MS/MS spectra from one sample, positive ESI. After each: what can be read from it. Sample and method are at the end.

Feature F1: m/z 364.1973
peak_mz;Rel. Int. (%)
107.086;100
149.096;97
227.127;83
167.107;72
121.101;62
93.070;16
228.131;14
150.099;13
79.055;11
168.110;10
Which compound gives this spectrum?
C16H30NO8+; most likely C16H26O8 as [M+NH4]+. No structure assigned. Eluted at 3.7 min.
Peaks:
79.055 C6H7+
93.070 C7H9+
107.086 C8H11+
121.101 C9H13+
149.096 C10H13O+
167.107 C10H15O2+
227.127 C12H19O4+

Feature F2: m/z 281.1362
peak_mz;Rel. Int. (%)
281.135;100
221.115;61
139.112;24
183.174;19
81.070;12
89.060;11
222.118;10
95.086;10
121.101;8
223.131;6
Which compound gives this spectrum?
C13H22NaO5+; most likely C13H22O5 as [M+Na]+. No structure assigned. Eluted at 3.7 min.
Peaks:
81.070 C6H9+
89.060 C4H9O2+
95.086 C7H11+
121.101 C9H13+
139.112 C9H15O+
221.115 C11H18NaO3+
281.135 precursor

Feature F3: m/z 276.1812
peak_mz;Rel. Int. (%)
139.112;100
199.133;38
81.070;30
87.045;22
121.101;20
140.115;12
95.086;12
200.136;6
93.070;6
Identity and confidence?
C13H26NO5+; most likely C13H22O5 as [M+NH4]+. No structure assigned. Eluted at 3.7 min.
Peaks:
81.070 C6H9+
87.045 C4H7O2+
93.070 C7H9+
95.086 C7H11+
121.101 C9H13+
139.112 C9H15O+
199.133 C11H19O3+

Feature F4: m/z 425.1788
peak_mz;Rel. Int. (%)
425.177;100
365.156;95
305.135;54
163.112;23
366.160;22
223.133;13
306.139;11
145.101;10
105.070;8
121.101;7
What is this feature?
C19H30NaO9+; most likely C19H30O9 as [M+Na]+. No structure assigned. Eluted at 3.7 min.
Peaks:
105.070 C8H9+
121.101 C9H13+
145.101 C11H13+
163.112 C11H15O+
305.135 C15H22NaO5+
365.156 C17H26NaO7+
425.177 precursor
Chance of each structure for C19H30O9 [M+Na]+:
CCC(OC(C)=O)C(C)C1OC(OC(C)=O)(C(=O)OC)CC(OC(C)=O)C1C 0.07
CC(=O)OCC(OC(C)=O)C(OC(C)=O)C1OC(C)(C)CC(OC(C)=O)C1C 0.05
CCC(OC(C)=O)C(OC(C)=O)C1OC(C)(C(=O)OC)CC(OC(C)=O)C1C 0.04
CCC(OC(C)=O)C(OC(C)=O)C1OC(OC(C)=O)(C(=O)OC)CC(C)C1C 0.04
other 0.80

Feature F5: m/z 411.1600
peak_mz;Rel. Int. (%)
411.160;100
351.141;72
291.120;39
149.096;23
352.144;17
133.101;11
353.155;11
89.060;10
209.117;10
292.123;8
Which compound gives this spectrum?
C18H28NaO9+; most likely C18H28O9 as [M+Na]+. No structure assigned. Eluted at 3.7 min.
Peaks:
89.060 C4H9O2+
149.096 C10H13O+
351.141 C16H24NaO7+
353.155 C16H26NaO7+
411.160 precursor

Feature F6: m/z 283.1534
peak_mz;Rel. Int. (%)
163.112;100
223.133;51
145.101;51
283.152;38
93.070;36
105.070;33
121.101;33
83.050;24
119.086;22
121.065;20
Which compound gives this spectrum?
C15H23O5+; most likely C15H22O5 as [M+H]+. No structure assigned. Eluted at 3.7 min.
Peaks:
83.050 C5H7O+
93.070 C7H9+
105.070 C8H9+
119.086 C9H11+
121.065 C8H9O+
121.101 C9H13+
145.101 C11H13+
163.112 C11H15O+
223.133 C13H19O3+
283.152 precursor

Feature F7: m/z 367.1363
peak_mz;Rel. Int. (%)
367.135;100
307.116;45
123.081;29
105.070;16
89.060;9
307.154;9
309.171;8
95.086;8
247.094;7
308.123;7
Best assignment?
C16H24NaO8+; most likely C16H24O8 as [M+Na]+. No structure assigned. Eluted at 3.8 min.
Peaks:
89.060 C4H9O2+
95.086 C7H11+
105.070 C8H9+
123.081 C8H11O+
247.094 C12H16NaO4+
307.116 C14H20NaO6+
367.135 precursor

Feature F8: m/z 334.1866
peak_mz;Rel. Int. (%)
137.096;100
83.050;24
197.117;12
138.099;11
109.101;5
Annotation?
C15H28NO7+; most likely C15H24O7 as [M+NH4]+. No structure assigned. Eluted at 3.8 min.
Peaks:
83.050 C5H7O+
109.101 C8H13+
137.096 C9H13O+
197.117 C11H17O3+
Chance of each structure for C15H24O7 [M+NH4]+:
(3,4-diacetyloxy-6-propan-2-yloxan-2-yl)methyl acetate, CC(=O)OCC1OC(C(C)C)CC(OC(C)=O)C1OC(C)=O 0.12
CC(=O)OC1OC(C(C)C)C(C)C(OC(C)=O)C1OC(C)=O 0.10
CC(=O)OC1C(C)OC(C(C)C)C(OC(C)=O)C1OC(C)=O 0.07
[(3R,4S,5S,6S)-4,5-diacetyloxy-6-butyloxan-3-yl] acetate, CCCCC1OCC(OC(C)=O)C(OC(C)=O)C1OC(C)=O 0.05
other 0.66

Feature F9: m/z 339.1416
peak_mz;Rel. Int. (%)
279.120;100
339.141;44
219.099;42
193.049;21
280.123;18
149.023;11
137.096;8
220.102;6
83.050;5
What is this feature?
C15H24NaO7+; most likely C15H24O7 as [M+Na]+. No structure assigned. Eluted at 3.8 min.
Peaks:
83.050 C5H7O+
137.096 C9H13O+
149.023 C8H5O3+
193.049 C8H10NaO4+
219.099 C11H16NaO3+
279.120 C13H20NaO5+
339.141 precursor

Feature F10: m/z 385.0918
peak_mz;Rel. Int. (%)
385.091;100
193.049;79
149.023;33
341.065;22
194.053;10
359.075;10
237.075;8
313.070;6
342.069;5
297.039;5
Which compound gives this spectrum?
The ion is C20H17O8+. Eluted at 3.8 min.
Peaks:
149.023 C8H5O3+
193.049 C10H9O4+
237.075 C12H13O5+
297.039 C16H9O6+
313.070 C17H13O6+
341.065 C18H13O7+
359.075 C18H15O8+
385.091 precursor

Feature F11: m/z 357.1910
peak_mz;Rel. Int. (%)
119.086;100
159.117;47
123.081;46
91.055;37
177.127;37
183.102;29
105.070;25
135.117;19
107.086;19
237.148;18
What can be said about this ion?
C18H29O7+; most likely C18H28O7 as [M+H]+. No structure assigned. Eluted at 3.9 min.
Peaks:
91.055 C7H7+
105.070 C8H9+
107.086 C8H11+
119.086 C9H11+
123.081 C8H11O+
135.117 C10H15+
159.117 C12H15+
177.127 C12H17O+
183.102 C10H15O3+
237.148 C14H21O3+

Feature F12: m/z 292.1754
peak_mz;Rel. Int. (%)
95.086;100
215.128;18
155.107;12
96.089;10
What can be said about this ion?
C13H26NO6+; most likely C13H22O6 as [M+NH4]+. No structure assigned. Eluted at 3.9 min.
Peaks:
95.086 C7H11+
155.107 C9H15O2+
215.128 C11H19O4+

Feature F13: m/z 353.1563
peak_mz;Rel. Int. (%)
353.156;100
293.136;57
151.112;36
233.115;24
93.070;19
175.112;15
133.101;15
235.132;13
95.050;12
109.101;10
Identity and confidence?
C16H26NaO7+; most likely C16H26O7 as [M+Na]+. No structure assigned. Eluted at 4.0 min.
Peaks:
93.070 C7H9+
95.050 C6H7O+
109.101 C8H13+
151.112 C10H15O+
175.112 C12H15O+
233.115 C12H18NaO3+
293.136 C14H22NaO5+
353.156 precursor

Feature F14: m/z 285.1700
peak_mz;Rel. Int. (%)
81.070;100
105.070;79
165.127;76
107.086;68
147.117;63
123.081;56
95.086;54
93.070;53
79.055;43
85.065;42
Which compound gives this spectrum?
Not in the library, but it fragments like FA 12:2;O2 offset by +56.0262 = +C3H4O. So [M+H]+ of C15H24O5. Treat the relationship as a lead only. Eluted at 4.0 min.
Peaks:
79.055 C6H7+
81.070 C6H9+
85.065 C5H9O+
93.070 C7H9+
95.086 C7H11+
105.070 C8H9+
107.086 C8H11+
123.081 C8H11O+
147.117 C11H15+
165.127 C11H17O+

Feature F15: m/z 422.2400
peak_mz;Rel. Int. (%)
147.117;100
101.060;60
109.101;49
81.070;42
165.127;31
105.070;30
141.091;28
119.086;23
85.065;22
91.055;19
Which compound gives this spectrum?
C19H36NO9+; most likely C19H32O9 as [M+NH4]+. No structure assigned. Eluted at 4.0 min.
Peaks:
81.070 C6H9+
85.065 C5H9O+
91.055 C7H7+
101.060 C5H9O2+
105.070 C8H9+
109.101 C8H13+
119.086 C9H11+
141.091 C8H13O2+
147.117 C11H15+
165.127 C11H17O+

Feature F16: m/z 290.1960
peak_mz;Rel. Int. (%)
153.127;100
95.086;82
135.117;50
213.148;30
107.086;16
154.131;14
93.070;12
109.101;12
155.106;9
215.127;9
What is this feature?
C14H28NO5+; most likely C14H24O5 as [M+NH4]+. No structure assigned. Eluted at 4.0 min.
Peaks:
93.070 C7H9+
95.086 C7H11+
107.086 C8H11+
109.101 C8H13+
135.117 C10H15+
153.127 C10H17O+
155.106 C9H15O2+
213.148 C12H21O3+
215.127 C11H19O4+

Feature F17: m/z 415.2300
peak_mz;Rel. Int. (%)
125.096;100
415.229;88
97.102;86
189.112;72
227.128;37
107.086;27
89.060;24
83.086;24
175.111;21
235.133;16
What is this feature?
The ion is C21H35O8+. Eluted at 4.0 min.
Peaks:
83.086 C6H11+
89.060 C4H9O2+
97.102 C7H13+
107.086 C8H11+
125.096 C8H13O+
175.111 C12H15O+
189.112 C9H17O4+
227.128 C12H19O4+
235.133 C14H19O3+
415.229 precursor

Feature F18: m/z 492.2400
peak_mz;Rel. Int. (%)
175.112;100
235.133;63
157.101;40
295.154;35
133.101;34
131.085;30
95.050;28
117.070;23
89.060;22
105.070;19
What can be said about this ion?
C22H38NO11+; most likely C22H34O11 as [M+NH4]+. No structure assigned. Eluted at 4.0 min.
Peaks:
89.060 C4H9O2+
95.050 C6H7O+
105.070 C8H9+
117.070 C9H9+
131.085 C10H11+
157.101 C12H13+
175.112 C12H15O+
235.133 C14H19O3+
295.154 C16H23O5+

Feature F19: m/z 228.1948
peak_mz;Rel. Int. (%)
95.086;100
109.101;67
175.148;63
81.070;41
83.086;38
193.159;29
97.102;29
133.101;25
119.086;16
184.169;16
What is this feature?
The ion is C13H26NO2+. Eluted at 4.1 min.
Peaks:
81.070 C6H9+
83.086 C6H11+
95.086 C7H11+
97.102 C7H13+
109.101 C8H13+
119.086 C9H11+
175.148 C13H19+
184.169 C11H22NO+
193.159 C13H21O+

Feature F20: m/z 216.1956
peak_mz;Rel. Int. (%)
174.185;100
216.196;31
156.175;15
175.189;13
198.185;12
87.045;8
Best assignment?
C12H26NO2+; most likely C12H25NO2 as [M+H]+. No structure assigned. Eluted at 4.1 min.
Peaks:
87.045 C4H7O2+
156.175 C10H22N+
174.185 C10H24NO+
198.185 C12H24NO+
216.196 precursor
Chance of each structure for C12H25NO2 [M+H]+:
CCCCCCCCN(CCO)C(C)=O (in silico) 0.20
other 0.80

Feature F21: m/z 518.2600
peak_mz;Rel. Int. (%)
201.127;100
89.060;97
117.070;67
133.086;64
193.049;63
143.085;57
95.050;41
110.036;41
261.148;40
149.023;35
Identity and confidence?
C24H40NO11+; most likely C24H36O11 as [M+NH4]+. No structure assigned. Eluted at 4.1 min.
Peaks:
89.060 C4H9O2+
95.050 C6H7O+
117.070 C9H9+
143.085 C11H11+
149.023 C8H5O3+
193.049 C10H9O4+
201.127 C14H17O+
261.148 C16H21O3+

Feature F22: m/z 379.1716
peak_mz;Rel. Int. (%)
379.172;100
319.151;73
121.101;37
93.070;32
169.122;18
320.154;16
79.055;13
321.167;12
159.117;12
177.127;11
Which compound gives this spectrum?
C18H28NaO7+; most likely C18H28O7 as [M+Na]+. No structure assigned. Eluted at 4.1 min.
Peaks:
79.055 C6H7+
93.070 C7H9+
121.101 C9H13+
159.117 C12H15+
319.151 C16H24NaO5+
321.167 C16H26NaO5+
379.172 precursor

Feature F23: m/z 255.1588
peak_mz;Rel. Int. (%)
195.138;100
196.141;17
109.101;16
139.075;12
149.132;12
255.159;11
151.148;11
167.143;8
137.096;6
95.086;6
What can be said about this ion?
The ion is C14H23O4+. Eluted at 4.2 min.
Peaks:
95.086 C7H11+
109.101 C8H13+
137.096 C9H13O+
139.075 C8H11O2+
149.132 C11H17+
151.148 C11H19+
167.143 C11H19O+
195.138 C12H19O2+
255.159 precursor

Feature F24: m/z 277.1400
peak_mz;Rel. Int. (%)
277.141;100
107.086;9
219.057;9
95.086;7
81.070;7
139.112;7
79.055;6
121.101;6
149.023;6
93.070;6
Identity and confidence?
The ion is C14H22NaO4+. Another ion of the same compound would help confirm this. Eluted at 4.2 min.
Peaks:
79.055 C6H7+
81.070 C6H9+
93.070 C7H9+
95.086 C7H11+
107.086 C8H11+
121.101 C9H13+
139.112 C9H15O+
277.141 precursor

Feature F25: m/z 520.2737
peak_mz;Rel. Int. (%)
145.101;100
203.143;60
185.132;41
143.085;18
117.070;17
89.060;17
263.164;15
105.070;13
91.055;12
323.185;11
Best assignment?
C24H42NO11+; most likely C24H38O11 as [M+NH4]+. No structure assigned. Eluted at 4.2 min.
Peaks:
89.060 C4H9O2+
91.055 C7H7+
105.070 C8H9+
117.070 C9H9+
143.085 C11H11+
145.101 C11H13+
185.132 C14H17+
203.143 C14H19O+
263.164 C16H23O3+
323.185 C18H27O5+

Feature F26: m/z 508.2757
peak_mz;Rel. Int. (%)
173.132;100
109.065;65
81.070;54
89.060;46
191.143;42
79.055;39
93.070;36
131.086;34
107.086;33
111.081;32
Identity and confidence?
C23H42NO11+; most likely C23H38O11 as [M+NH4]+. No structure assigned. Eluted at 4.2 min.
Peaks:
79.055 C6H7+
81.070 C6H9+
89.060 C4H9O2+
93.070 C7H9+
107.086 C8H11+
109.065 C7H9O+
111.081 C7H11O+
131.086 C10H11+
173.132 C13H17+
191.143 C13H19O+

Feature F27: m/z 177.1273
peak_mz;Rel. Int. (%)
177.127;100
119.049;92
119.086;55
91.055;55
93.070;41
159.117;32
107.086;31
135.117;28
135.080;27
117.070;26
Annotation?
The ion is C12H17O+. Eluted at 4.2 min.
Peaks:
91.055 C7H7+
93.070 C7H9+
107.086 C8H11+
117.070 C9H9+
119.049 C8H7O+
119.086 C9H11+
135.080 C9H11O+
135.117 C10H15+
159.117 C12H15+
177.127 precursor

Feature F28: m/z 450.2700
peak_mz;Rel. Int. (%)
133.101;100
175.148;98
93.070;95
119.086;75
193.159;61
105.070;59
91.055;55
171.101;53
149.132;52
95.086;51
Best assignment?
C21H40NO9+; most likely C21H36O9 as [M+NH4]+. No structure assigned. Eluted at 4.3 min.
Peaks:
91.055 C7H7+
93.070 C7H9+
95.086 C7H11+
105.070 C8H9+
119.086 C9H11+
149.132 C11H17+
171.101 C9H15O3+
175.148 C13H19+
193.159 C13H21O+

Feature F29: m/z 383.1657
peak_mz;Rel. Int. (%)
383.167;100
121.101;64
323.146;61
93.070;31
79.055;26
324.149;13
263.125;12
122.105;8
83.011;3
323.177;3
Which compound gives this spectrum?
C17H28NaO8+; most likely C17H28O8 as [M+Na]+. No structure assigned. Eluted at 4.3 min.
Peaks:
79.055 C6H7+
83.011 C2H4NaO2+
93.070 C7H9+
121.101 C9H13+
263.125 C13H20NaO4+
323.146 C15H24NaO6+
383.167 precursor
Chance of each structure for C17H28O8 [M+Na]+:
4,6,8-triacetyloxynonan-2-yl acetate, CC(=O)OC(C)CC(CC(CC(C)OC(C)=O)OC(C)=O)OC(C)=O 0.06
[(2R,3R,4R,5S)-3,4,5-triacetyloxynonan-2-yl] acetate, CCCCC(OC(C)=O)C(OC(C)=O)C(OC(C)=O)C(C)OC(C)=O 0.04
other 0.90

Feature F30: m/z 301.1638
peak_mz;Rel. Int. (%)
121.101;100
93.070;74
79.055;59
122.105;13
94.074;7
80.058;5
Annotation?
C15H25O6+; most likely C15H24O6 as [M+H]+. No structure assigned. Eluted at 4.3 min.
Peaks:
79.055 C6H7+
93.070 C7H9+
121.101 C9H13+

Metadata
Source: Homo sapiens
Instrument: Q Exactive
Preparation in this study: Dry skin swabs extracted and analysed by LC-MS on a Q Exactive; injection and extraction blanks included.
This injection: time: 6 days since placement; material: skin swab, left hip (dry swab); clinical group: post rupture
Dataset: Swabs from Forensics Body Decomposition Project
Tags: Corpse, Swab, Decomposition
